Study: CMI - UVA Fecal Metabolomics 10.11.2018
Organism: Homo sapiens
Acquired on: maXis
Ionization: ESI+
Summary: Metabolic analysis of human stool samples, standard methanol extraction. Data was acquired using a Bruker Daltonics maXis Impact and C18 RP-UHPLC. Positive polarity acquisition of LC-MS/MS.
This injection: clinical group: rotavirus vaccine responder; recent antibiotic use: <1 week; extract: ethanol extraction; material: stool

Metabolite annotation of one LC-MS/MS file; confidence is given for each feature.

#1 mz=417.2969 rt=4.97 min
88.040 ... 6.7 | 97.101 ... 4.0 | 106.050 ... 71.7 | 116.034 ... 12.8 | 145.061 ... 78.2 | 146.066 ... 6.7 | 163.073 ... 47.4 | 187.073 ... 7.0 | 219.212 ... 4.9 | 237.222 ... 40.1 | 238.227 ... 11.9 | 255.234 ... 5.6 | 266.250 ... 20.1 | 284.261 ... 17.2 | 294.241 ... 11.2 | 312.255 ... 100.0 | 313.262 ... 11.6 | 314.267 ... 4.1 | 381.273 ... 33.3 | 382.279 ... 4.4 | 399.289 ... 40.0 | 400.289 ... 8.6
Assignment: Ion C21H41N2O6+, likely [M+H]+ of C21H40N2O6; structure open. Class: Carboxylic acids and derivatives. (p = 0.98).
Peaks: 88.040 = C3H6NO2+; 106.050 = C3H8NO3+; 116.034 = C4H6NO3+; 145.061 = C5H9N2O3+; 219.212 = C16H27+; 237.222 = C16H29O+; 255.234 = C16H31O2+; 266.250 = C17H32NO+; 312.255 = C18H34NO3+
Ranked candidates for C21H40N2O6 [M+H]+: CCCCCCCCCCCCCC(O)CC(=O)NCC(=O)NC(CO)C(=O)O (in silico), p=20%; CC(C)CCCCCCCCCCC(O)CC(=O)NCC(=O)NC(CO)C(=O)O (in silico), p=4%; none of these, p=76%

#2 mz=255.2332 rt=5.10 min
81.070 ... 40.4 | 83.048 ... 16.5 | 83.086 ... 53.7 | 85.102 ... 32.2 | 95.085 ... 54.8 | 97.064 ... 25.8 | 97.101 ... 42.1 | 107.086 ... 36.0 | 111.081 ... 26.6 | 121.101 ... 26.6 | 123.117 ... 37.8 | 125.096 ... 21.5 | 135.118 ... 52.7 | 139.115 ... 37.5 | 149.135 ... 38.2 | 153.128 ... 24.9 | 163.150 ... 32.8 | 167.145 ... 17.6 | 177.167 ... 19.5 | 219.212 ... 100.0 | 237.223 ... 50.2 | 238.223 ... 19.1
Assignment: The ion is C16H31O2+. (p = 1.00).
Peaks: 81.070 = C6H9+; 83.048 = C5H7O+; 83.086 = C6H11+; 85.102 = C6H13+; 95.085 = C7H11+; 97.101 = C7H13+; 107.086 = C8H11+; 111.081 = C7H11O+; 121.101 = C9H13+; 123.117 = C9H15+; 125.096 = C8H13O+; 135.118 = C10H15+; 153.128 = C10H17O+; 219.212 = C16H27+; 237.223 = C16H29O+

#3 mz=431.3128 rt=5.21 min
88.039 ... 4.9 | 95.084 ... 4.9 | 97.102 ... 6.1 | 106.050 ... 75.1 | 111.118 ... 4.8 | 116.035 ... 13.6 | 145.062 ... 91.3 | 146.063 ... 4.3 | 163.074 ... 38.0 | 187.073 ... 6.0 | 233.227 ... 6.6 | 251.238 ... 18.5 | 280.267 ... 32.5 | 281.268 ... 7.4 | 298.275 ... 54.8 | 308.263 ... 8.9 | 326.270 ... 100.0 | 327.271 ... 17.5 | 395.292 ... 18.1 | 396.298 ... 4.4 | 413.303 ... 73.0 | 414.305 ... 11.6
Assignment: Ion C22H43N2O6+, likely [M+H]+ of C22H42N2O6; structure open. Class: Carboxylic acids and derivatives. (p = 1.00).
Peaks: 88.039 = C3H6NO2+; 97.102 = C7H13+; 106.050 = C3H8NO3+; 111.118 = C8H15+; 116.035 = C4H6NO3+; 145.062 = C5H9N2O3+; 187.073 = C7H11N2O4+; 233.227 = C17H29+; 251.238 = C17H31O+; 298.275 = C18H36NO2+; 326.270 = C19H36NO3+; 395.292 = C22H39N2O4+; 413.303 = C22H41N2O5+
Ranked candidates for C22H42N2O6 [M+H]+: N-3-hydroxy-13-methyl-hexadecanoyl glycyl-serine, CC(C)CCCCCCCCCCCC(O)CC(=O)NCC(=O)NC(CO)C(=O)O, p=46%; CCCCCCCCCCCCCCC(O)CC(=O)NCC(=O)NC(CO)C(=O)O (in silico), p=4%; none of these, p=50%

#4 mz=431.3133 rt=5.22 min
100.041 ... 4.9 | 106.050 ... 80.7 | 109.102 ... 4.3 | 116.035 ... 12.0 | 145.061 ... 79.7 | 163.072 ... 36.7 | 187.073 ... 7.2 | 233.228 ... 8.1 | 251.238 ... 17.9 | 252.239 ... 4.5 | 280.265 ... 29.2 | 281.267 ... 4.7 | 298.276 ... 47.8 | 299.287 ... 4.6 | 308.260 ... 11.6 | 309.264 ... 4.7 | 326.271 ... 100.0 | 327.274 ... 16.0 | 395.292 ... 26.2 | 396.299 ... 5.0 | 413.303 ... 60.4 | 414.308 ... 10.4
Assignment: Ion C22H43N2O6+, likely [M+H]+ of C22H42N2O6; structure open. Class: Carboxylic acids and derivatives. (p = 0.99).
Peaks: 106.050 = C3H8NO3+; 109.102 = C8H13+; 116.035 = C4H6NO3+; 145.061 = C5H9N2O3+; 163.072 = C5H11N2O4+; 251.238 = C17H31O+; 280.265 = C18H34NO+; 298.276 = C18H36NO2+; 308.260 = C19H34NO2+; 326.271 = C19H36NO3+; 395.292 = C22H39N2O4+; 413.303 = C22H41N2O5+
Ranked candidates for C22H42N2O6 [M+H]+: N-3-hydroxy-13-methyl-hexadecanoyl glycyl-serine, CC(C)CCCCCCCCCCCC(O)CC(=O)NCC(=O)NC(CO)C(=O)O, p=46%; CCCCCCCCCCCCCCC(O)CC(=O)NCC(=O)NC(CO)C(=O)O (in silico), p=4%; none of these, p=50%

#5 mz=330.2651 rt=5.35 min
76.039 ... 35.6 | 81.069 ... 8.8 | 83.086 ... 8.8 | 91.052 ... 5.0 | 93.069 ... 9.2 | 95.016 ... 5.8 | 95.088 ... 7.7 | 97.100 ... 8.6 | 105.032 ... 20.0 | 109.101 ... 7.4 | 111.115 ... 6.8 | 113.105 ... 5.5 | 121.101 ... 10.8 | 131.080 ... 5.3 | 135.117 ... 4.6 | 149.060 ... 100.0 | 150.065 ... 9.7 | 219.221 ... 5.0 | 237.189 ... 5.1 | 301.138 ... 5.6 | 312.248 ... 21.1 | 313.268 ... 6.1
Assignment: The ion is C18H36NO4+. (p = 0.99).
Peaks: 76.039 = C2H6NO2+; 83.086 = C6H11+; 109.101 = C8H13+; 121.101 = C9H13+; 135.117 = C10H15+; 149.060 = C9H9O2+

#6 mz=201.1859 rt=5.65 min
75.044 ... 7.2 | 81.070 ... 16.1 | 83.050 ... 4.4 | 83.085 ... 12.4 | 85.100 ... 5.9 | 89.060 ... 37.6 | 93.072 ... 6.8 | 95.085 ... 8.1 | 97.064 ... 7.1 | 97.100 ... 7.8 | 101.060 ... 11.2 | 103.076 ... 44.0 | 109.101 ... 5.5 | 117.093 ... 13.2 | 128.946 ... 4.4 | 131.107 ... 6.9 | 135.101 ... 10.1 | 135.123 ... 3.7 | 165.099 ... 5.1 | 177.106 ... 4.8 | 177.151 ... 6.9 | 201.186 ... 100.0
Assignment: The ion is C12H25O2+. Class: Fatty Acyls. (p = 1.00).
Peaks: 75.044 = C3H7O2+; 81.070 = C6H9+; 83.050 = C5H7O+; 83.085 = C6H11+; 101.060 = C5H9O2+; 103.076 = C5H11O2+; 109.101 = C8H13+; 131.107 = C7H15O2+; 201.186 = precursor
Ranked candidates for C12H24O2 [M+H]+: Dodecanoic acid, CCCCCCCCCCCC(=O)O, p=26%; Methyl undecanoate, CCCCCCCCCCC(=O)OC, p=15%; none of these, p=59%

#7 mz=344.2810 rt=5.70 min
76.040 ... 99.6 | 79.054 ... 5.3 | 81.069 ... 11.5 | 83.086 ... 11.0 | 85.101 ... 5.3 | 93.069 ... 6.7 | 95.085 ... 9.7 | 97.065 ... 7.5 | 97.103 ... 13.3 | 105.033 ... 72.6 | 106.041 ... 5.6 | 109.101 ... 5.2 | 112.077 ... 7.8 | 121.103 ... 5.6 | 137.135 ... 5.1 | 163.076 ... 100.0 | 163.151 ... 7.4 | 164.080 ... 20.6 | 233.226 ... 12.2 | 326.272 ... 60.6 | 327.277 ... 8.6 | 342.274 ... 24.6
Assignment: The ion is C19H38NO4+. (p = 1.00).
Peaks: 76.040 = C2H6NO2+; 79.054 = C6H7+; 81.069 = C6H9+; 83.086 = C6H11+; 85.101 = C6H13+; 97.065 = C6H9O+; 105.033 = C7H5O+; 109.101 = C8H13+; 112.077 = C6H10NO+; 163.076 = C10H11O2+; 233.226 = C17H29+

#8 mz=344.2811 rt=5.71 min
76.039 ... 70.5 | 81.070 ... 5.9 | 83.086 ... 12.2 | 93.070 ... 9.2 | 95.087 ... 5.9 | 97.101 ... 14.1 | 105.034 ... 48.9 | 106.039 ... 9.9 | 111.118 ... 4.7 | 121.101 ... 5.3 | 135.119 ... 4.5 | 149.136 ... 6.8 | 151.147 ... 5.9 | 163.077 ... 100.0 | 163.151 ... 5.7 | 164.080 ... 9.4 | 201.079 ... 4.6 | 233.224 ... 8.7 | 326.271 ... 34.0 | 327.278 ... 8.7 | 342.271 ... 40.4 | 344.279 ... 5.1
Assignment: The ion is C19H38NO4+. Class: Carboxylic acids and derivatives. (p = 1.00).
Peaks: 76.039 = C2H6NO2+; 81.070 = C6H9+; 83.086 = C6H11+; 93.070 = C7H9+; 97.101 = C7H13+; 105.034 = C7H5O+; 111.118 = C8H15+; 121.101 = C9H13+; 163.077 = C10H11O2+; 326.271 = C19H36NO3+; 344.279 = precursor

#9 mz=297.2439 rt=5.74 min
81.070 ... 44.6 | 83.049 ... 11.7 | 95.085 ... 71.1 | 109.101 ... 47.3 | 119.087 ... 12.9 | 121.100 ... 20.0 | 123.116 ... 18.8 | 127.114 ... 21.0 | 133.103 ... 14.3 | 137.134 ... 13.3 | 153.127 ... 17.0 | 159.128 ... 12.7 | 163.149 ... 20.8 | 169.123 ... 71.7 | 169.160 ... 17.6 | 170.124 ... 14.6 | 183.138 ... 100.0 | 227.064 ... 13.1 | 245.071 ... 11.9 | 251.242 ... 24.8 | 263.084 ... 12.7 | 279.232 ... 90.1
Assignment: The ion is C18H33O3+. (p = 1.00).
Peaks: 81.070 = C6H9+; 83.049 = C5H7O+; 95.085 = C7H11+; 109.101 = C8H13+; 137.134 = C10H17+; 153.127 = C10H17O+; 163.149 = C12H19+; 169.123 = C10H17O2+; 183.138 = C11H19O2+; 279.232 = C18H31O2+

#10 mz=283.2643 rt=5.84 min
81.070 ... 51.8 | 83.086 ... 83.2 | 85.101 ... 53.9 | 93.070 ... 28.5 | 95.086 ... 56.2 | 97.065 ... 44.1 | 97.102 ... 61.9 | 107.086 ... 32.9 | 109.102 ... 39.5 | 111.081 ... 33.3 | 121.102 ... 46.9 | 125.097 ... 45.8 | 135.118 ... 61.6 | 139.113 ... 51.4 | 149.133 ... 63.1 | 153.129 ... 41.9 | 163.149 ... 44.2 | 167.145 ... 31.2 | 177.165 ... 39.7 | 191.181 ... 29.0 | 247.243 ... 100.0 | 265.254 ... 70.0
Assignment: The ion is C18H35O2+. (p = 1.00).
Peaks: 81.070 = C6H9+; 83.086 = C6H11+; 85.101 = C6H13+; 93.070 = C7H9+; 95.086 = C7H11+; 97.065 = C6H9O+; 97.102 = C7H13+; 107.086 = C8H11+; 109.102 = C8H13+; 111.081 = C7H11O+; 121.102 = C9H13+; 125.097 = C8H13O+; 135.118 = C10H15+; 139.113 = C9H15O+; 149.133 = C11H17+; 153.129 = C10H17O+; 247.243 = C18H31+; 265.254 = C18H33O+

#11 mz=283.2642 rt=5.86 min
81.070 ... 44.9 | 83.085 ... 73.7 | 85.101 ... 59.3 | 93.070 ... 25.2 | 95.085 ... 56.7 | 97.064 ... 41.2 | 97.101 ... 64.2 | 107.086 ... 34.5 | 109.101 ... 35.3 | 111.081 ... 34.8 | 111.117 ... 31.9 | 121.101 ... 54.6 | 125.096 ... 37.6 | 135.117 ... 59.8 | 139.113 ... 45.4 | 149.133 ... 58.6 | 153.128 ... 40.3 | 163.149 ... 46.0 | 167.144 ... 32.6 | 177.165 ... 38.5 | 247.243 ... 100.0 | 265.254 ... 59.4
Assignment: The ion is C18H35O2+. (p = 1.00).
Peaks: 81.070 = C6H9+; 83.085 = C6H11+; 85.101 = C6H13+; 93.070 = C7H9+; 95.085 = C7H11+; 97.064 = C6H9O+; 97.101 = C7H13+; 107.086 = C8H11+; 109.101 = C8H13+; 111.081 = C7H11O+; 111.117 = C8H15+; 121.101 = C9H13+; 125.096 = C8H13O+; 135.117 = C10H15+; 139.113 = C9H15O+; 149.133 = C11H17+; 153.128 = C10H17O+; 167.144 = C11H19O+; 247.243 = C18H31+; 265.254 = C18H33O+

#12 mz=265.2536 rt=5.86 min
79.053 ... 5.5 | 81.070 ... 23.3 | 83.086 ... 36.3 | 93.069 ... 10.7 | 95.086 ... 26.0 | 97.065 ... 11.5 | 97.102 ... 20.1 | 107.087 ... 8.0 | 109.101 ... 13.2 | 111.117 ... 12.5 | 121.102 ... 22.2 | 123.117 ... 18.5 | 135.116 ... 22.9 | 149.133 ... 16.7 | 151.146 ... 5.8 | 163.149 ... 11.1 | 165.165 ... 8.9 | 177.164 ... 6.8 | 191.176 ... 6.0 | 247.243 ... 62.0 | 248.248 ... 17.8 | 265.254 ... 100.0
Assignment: The ion is C18H33O+. Class: Fatty Acyls. (p = 1.00).
Peaks: 81.070 = C6H9+; 83.086 = C6H11+; 93.069 = C7H9+; 95.086 = C7H11+; 97.065 = C6H9O+; 97.102 = C7H13+; 109.101 = C8H13+; 111.117 = C8H15+; 121.102 = C9H13+; 123.117 = C9H15+; 135.116 = C10H15+; 149.133 = C11H17+; 163.149 = C12H19+; 165.165 = C12H21+; 177.164 = C13H21+; 247.243 = C18H31+; 265.254 = precursor

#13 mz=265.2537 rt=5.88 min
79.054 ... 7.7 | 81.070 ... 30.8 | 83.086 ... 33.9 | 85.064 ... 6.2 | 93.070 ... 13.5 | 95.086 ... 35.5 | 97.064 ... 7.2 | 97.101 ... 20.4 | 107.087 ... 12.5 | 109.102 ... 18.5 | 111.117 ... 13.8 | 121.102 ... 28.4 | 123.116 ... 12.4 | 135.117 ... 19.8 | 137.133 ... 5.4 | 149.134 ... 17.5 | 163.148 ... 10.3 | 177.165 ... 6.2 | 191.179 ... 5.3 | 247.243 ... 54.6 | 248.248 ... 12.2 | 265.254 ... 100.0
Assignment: The ion is C18H33O+. Class: Fatty Acyls. (p = 1.00).
Peaks: 79.054 = C6H7+; 81.070 = C6H9+; 83.086 = C6H11+; 85.064 = C5H9O+; 93.070 = C7H9+; 95.086 = C7H11+; 97.101 = C7H13+; 109.102 = C8H13+; 111.117 = C8H15+; 121.102 = C9H13+; 123.116 = C9H15+; 135.117 = C10H15+; 137.133 = C10H17+; 149.134 = C11H17+; 163.148 = C12H19+; 247.243 = C18H31+; 265.254 = precursor

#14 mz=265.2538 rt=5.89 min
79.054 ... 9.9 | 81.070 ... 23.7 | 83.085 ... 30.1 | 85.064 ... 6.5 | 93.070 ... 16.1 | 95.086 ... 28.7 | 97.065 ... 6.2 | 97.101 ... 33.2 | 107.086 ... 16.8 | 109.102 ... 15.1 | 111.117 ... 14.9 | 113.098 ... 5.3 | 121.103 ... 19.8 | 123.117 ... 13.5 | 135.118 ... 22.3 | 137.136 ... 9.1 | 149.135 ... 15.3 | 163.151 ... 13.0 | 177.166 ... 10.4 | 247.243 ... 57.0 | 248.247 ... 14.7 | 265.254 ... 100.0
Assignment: The ion is C18H33O+. Class: Fatty Acyls. (p = 1.00).
Peaks: 79.054 = C6H7+; 81.070 = C6H9+; 83.085 = C6H11+; 85.064 = C5H9O+; 93.070 = C7H9+; 95.086 = C7H11+; 97.065 = C6H9O+; 97.101 = C7H13+; 107.086 = C8H11+; 109.102 = C8H13+; 111.117 = C8H15+; 123.117 = C9H15+; 135.118 = C10H15+; 247.243 = C18H31+; 265.254 = precursor

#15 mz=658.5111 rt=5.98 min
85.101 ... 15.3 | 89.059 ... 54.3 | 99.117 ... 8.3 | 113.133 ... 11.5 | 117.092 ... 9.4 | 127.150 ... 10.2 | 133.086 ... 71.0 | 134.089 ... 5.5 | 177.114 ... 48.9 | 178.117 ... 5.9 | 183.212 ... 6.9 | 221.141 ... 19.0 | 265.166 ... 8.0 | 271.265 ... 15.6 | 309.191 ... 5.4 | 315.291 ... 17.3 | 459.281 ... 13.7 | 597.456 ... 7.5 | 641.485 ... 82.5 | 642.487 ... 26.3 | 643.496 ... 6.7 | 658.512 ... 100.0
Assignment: The ion is C33H72NO11+. Class: Organooxygen compounds. (p = 0.99).
Peaks: 85.101 = C6H13+; 89.059 = C4H9O2+; 99.117 = C7H15+; 113.133 = C8H17+; 117.092 = C6H13O2+; 133.086 = C6H13O3+; 177.114 = C8H17O4+; 183.212 = C13H27+; 221.141 = C13H19NO2+•; 265.166 = C12H25O6+; 271.265 = C17H35O2+; 309.191 = C14H29O7+; 315.291 = C19H39O3+; 459.281 = C20H43O11+; 641.485 = C33H69O11+; 658.512 = precursor

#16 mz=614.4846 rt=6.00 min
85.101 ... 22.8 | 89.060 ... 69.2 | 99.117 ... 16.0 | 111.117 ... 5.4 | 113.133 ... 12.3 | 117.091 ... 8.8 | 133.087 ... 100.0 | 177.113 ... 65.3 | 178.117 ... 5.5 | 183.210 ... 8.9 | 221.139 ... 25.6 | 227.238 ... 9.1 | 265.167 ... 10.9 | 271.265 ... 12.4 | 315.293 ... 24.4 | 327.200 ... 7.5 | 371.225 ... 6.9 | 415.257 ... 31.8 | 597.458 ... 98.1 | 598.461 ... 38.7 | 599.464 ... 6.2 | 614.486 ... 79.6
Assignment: The ion is C31H68NO10+. Class: Organooxygen compounds. (p = 0.98).
Peaks: 85.101 = C6H13+; 89.060 = C4H9O2+; 99.117 = C7H15+; 111.117 = C8H15+; 113.133 = C8H17+; 117.091 = C6H13O2+; 133.087 = C6H13O3+; 177.113 = C8H17O4+; 183.210 = C13H27+; 221.139 = C10H21O5+; 227.238 = C15H31O+; 265.167 = C15H23NO3+•; 315.293 = C22H37N+•; 597.458 = C31H65O10+; 614.486 = precursor

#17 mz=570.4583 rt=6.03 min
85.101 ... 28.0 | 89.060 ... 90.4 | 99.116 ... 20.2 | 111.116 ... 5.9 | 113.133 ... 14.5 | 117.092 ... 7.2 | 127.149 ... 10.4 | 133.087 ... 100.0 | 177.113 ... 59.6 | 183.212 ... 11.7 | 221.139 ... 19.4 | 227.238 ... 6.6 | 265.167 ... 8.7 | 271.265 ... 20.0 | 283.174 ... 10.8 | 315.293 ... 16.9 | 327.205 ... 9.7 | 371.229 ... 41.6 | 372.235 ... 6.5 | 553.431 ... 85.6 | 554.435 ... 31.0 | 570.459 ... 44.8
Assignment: Ion C29H64NO9+, likely [M+NH4]+ of C29H60O9; structure open. Class: Organooxygen compounds. (p = 0.96).
Peaks: 85.101 = C6H13+; 89.060 = C4H9O2+; 99.116 = C7H15+; 113.133 = C8H17+; 117.092 = C6H13O2+; 127.149 = C9H19+; 133.087 = C6H13O3+; 177.113 = C8H17O4+; 221.139 = C10H21O5+; 227.238 = C15H31O+; 371.229 = C16H35O9+; 553.431 = C29H61O9+; 570.459 = precursor
Ranked candidates for C29H60O9 [M+NH4]+: CCCCCCCCCCCCCOCCOCCOCCOCCOCCOCCOCCOCCO, p=33%; CC(C)CCCCCCCCCCOCCOCCOCCOCCOCCOCCOCCOCCO, p=7%; none of these, p=60%

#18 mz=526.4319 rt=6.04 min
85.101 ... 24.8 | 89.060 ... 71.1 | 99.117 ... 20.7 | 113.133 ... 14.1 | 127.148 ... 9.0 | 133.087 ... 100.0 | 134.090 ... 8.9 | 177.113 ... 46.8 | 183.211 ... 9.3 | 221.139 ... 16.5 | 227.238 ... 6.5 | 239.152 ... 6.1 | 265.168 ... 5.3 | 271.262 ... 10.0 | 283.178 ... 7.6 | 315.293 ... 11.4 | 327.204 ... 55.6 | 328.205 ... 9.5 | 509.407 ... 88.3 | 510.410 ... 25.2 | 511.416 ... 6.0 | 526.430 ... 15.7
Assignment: Ion C27H60NO8+, likely [M+NH4]+ of C27H56O8; structure open. Class: Organooxygen compounds. (p = 0.91).
Peaks: 85.101 = C6H13+; 99.117 = C7H15+; 113.133 = C8H17+; 127.148 = C9H19+; 183.211 = C13H27+; 227.238 = C15H31O+; 509.407 = C27H57O8+; 526.430 = precursor
Ranked candidates for C27H56O8 [M+NH4]+: CCCCCCCCCCCCCOCCOCCOCCOCCOCCOCCOCCO, p=23%; CC(C)CCCCCCCCCCOCCOCCOCCOCCOCCOCCOCCO, p=16%; none of these, p=61%

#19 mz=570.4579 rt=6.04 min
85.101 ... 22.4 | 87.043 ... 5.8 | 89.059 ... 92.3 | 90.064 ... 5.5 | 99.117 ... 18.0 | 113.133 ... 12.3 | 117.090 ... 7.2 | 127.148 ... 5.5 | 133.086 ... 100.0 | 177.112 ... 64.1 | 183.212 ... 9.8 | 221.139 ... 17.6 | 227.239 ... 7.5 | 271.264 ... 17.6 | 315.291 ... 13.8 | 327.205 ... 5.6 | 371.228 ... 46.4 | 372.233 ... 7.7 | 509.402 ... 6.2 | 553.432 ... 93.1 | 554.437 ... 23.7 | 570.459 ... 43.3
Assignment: Ion C29H64NO9+, likely [M+NH4]+ of C29H60O9; structure open. Class: Organooxygen compounds. (p = 0.96).
Peaks: 85.101 = C6H13+; 89.059 = C4H9O2+; 99.117 = C7H15+; 113.133 = C8H17+; 127.148 = C9H19+; 133.086 = C6H13O3+; 177.112 = C8H17O4+; 221.139 = C10H21O5+; 271.264 = C17H35O2+; 371.228 = C16H35O9+; 553.432 = C29H61O9+; 570.459 = precursor
Ranked candidates for C29H60O9 [M+NH4]+: CCCCCCCCCCCCCOCCOCCOCCOCCOCCOCCOCCOCCO, p=33%; CC(C)CCCCCCCCCCOCCOCCOCCOCCOCCOCCOCCOCCO, p=7%; none of these, p=60%

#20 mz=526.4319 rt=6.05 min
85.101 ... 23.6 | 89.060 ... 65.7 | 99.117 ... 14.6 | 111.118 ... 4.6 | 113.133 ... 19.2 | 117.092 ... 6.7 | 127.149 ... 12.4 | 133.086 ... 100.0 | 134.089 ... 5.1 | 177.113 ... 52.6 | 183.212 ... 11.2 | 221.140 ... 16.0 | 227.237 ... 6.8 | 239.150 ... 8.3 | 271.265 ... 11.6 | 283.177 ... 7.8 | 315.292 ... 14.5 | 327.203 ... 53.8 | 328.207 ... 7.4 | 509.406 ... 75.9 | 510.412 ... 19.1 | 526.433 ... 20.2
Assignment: Ion C27H60NO8+, likely [M+NH4]+ of C27H56O8; structure open. Class: Organooxygen compounds. (p = 0.90).
Peaks: 85.101 = C6H13+; 99.117 = C7H15+; 111.118 = C8H15+; 113.133 = C8H17+; 117.092 = C6H13O2+; 127.149 = C9H19+; 183.212 = C13H27+; 227.237 = C15H31O+; 239.150 = C10H23O6+; 271.265 = C17H35O2+; 283.177 = C12H27O7+; 327.203 = C14H31O8+; 509.406 = C27H57O8+; 526.433 = precursor
Ranked candidates for C27H56O8 [M+NH4]+: CCCCCCCCCCCCCOCCOCCOCCOCCOCCOCCOCCO, p=23%; CC(C)CCCCCCCCCCOCCOCCOCCOCCOCCOCCOCCO, p=16%; none of these, p=61%

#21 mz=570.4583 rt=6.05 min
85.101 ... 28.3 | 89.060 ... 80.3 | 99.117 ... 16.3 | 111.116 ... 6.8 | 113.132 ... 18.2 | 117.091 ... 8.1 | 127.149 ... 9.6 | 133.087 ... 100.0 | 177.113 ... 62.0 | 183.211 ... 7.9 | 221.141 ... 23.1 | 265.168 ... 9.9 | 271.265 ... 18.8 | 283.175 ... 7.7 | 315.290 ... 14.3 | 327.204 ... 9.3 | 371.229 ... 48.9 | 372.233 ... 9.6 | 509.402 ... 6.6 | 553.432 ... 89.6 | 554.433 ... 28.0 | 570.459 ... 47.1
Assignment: Ion C29H64NO9+, likely [M+NH4]+ of C29H60O9; structure open. Class: Organooxygen compounds. (p = 0.96).
Peaks: 85.101 = C6H13+; 89.060 = C4H9O2+; 99.117 = C7H15+; 113.132 = C8H17+; 117.091 = C6H13O2+; 127.149 = C9H19+; 133.087 = C6H13O3+; 177.113 = C8H17O4+; 183.211 = C13H27+; 271.265 = C17H35O2+; 283.175 = C12H27O7+; 371.229 = C16H35O9+; 553.432 = C29H61O9+; 570.459 = precursor
Ranked candidates for C29H60O9 [M+NH4]+: CCCCCCCCCCCCCOCCOCCOCCOCCOCCOCCOCCOCCO, p=33%; CC(C)CCCCCCCCCCOCCOCCOCCOCCOCCOCCOCCOCCO, p=7%; none of these, p=60%

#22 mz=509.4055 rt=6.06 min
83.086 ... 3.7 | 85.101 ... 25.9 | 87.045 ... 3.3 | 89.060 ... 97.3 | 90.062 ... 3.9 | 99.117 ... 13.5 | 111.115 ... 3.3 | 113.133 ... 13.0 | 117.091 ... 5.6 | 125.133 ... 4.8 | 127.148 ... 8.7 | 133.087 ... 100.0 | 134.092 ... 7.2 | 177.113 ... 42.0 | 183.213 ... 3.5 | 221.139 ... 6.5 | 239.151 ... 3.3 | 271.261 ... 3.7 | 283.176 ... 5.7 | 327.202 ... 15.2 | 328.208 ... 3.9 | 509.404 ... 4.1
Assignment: Ion C27H57O8+, likely [M+H]+ of C27H56O8; structure open. Class: Organooxygen compounds. (p = 0.98).
Peaks: 85.101 = C6H13+; 99.117 = C7H15+; 113.133 = C8H17+; 117.091 = C6H13O2+; 125.133 = C9H17+; 127.148 = C9H19+; 283.176 = C12H27O7+; 327.202 = C14H31O8+; 509.404 = precursor
Ranked candidates for C27H56O8 [M+H]+: CCCCCCCCCCCCCOCCOCCOCCOCCOCCOCCOCCO, p=13%; CC(C)CCCCCCCCCCOCCOCCOCCOCCOCCOCCOCCO, p=9%; none of these, p=78%

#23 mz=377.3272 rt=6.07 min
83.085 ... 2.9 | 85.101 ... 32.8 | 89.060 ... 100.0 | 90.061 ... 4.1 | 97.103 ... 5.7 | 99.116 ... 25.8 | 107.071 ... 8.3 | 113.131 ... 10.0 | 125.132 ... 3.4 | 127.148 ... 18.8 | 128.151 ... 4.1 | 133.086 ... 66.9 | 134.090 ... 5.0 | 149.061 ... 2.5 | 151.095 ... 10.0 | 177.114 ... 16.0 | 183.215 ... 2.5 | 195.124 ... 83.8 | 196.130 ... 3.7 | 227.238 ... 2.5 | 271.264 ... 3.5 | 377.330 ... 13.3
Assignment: Ion C21H45O5+, likely [M+H]+ of C21H44O5; structure open. Class: Organooxygen compounds. (p = 0.99).
Peaks: 85.101 = C6H13+; 99.116 = C7H15+; 107.071 = C4H11O3+; 127.148 = C9H19+; 195.124 = C8H19O5+; 377.330 = precursor
Ranked candidates for C21H44O5 [M+H]+: 2-[2-[2-(2-tridecoxyethoxy)ethoxy]ethoxy]ethanol, CCCCCCCCCCCCCOCCOCCOCCOCCO, p=43%; 2-[2-[2-[2-(11-methyldodecoxy)ethoxy]ethoxy]ethoxy]ethanol, CC(C)CCCCCCCCCCOCCOCCOCCOCCO, p=5%; none of these, p=52%

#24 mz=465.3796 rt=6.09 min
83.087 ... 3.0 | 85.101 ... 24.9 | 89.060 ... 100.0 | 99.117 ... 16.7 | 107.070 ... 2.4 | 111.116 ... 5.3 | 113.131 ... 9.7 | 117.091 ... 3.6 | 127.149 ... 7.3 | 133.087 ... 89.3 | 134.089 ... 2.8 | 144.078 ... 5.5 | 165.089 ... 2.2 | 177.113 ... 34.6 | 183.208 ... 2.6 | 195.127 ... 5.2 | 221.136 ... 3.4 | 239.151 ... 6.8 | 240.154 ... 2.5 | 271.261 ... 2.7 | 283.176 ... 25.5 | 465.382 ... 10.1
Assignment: Ion C25H53O7+, likely [M+H]+ of C25H52O7; structure open. (p = 0.98).
Peaks: 85.101 = C6H13+; 99.117 = C7H15+; 127.149 = C9H19+; 283.176 = C12H27O7+; 465.382 = precursor
Ranked candidates for C25H52O7 [M+H]+: CCCCCCCCCCCCCOCCOCCOCCOCCOCCOCCO, p=30%; CC(C)CCCCCCCCCCOCCOCCOCCOCCOCCOCCO, p=5%; none of these, p=65%

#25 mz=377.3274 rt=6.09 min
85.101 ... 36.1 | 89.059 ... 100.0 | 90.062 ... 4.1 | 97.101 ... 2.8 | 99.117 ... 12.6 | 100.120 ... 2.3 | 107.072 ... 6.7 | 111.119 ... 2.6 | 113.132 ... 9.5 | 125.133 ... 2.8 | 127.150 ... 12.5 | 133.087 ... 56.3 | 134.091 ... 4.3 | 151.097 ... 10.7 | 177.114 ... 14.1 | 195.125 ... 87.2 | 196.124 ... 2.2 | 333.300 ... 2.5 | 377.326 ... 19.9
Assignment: Ion C21H45O5+, likely [M+H]+ of C21H44O5; structure open. Class: Organooxygen compounds. (p = 1.00).
Peaks: 85.101 = C6H13+; 99.117 = C7H15+; 113.132 = C8H17+; 151.097 = C6H15O4+; 377.326 = precursor
Ranked candidates for C21H44O5 [M+H]+: 2-[2-[2-(2-tridecoxyethoxy)ethoxy]ethoxy]ethanol, CCCCCCCCCCCCCOCCOCCOCCOCCO, p=43%; 2-[2-[2-[2-(11-methyldodecoxy)ethoxy]ethoxy]ethoxy]ethanol, CC(C)CCCCCCCCCCOCCOCCOCCOCCO, p=5%; none of these, p=52%
